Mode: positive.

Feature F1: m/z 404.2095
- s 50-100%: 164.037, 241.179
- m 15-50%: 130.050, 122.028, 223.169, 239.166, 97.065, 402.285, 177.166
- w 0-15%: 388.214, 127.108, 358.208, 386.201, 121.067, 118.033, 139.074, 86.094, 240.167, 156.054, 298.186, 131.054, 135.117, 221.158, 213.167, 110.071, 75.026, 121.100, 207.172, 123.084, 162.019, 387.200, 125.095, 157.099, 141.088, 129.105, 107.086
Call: Fragment formulas: 241.179 C14H25O3+, 239.166 C14H23O3+, 223.169 C14H23O2+, 164.037 C5H10NO3S+, 130.050 C5H8NO3+, 122.028 C3H8NO2S+. C19H34NO6S+; most likely C19H33NO6S as [M+H]+. No structure assigned. Class: Carboxylic acids and derivatives. RT = 326 s

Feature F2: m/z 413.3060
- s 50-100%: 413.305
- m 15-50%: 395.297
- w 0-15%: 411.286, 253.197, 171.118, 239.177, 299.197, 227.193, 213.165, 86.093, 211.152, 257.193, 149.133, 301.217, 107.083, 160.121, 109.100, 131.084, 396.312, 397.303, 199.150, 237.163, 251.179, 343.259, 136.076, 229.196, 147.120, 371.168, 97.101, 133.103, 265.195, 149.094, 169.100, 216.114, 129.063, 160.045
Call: Assigned ions: 395.297 C27H39O2+, 253.197 C19H25+. Best ion formula, uncertain: C27H41O3+. Class: Steroids and steroid derivatives. RT = 332 s

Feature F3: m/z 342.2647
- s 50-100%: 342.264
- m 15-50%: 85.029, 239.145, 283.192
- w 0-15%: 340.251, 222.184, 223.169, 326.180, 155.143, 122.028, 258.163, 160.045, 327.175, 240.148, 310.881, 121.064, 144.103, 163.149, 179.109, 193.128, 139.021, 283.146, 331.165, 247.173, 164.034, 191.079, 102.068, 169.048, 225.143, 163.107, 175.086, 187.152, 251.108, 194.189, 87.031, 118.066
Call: Fragments: 283.192 C16H27O4+, 222.184 C14H24NO+, 85.029 C4H5O2+. [M+H]+ of CAR 12:1, C19H35NO4 (rule-based lipid annotation). The chain is known only by its carbons and double bonds. RT = 336 s

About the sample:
Source: Mus musculus
MS platform: maXis
Material: feces
Time: 11 months
Treatment: high-fat diet
Extract: ethanol-water (9:1)
Method: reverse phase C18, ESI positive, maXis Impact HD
Antibiotics: ampicillin, vancomycin, neomycin, metronidazole
Strain: C57Bl/6
Genotype: Cd8a knockout
Health: NASH, obesity, HCC,CD8KO, ABX
Study: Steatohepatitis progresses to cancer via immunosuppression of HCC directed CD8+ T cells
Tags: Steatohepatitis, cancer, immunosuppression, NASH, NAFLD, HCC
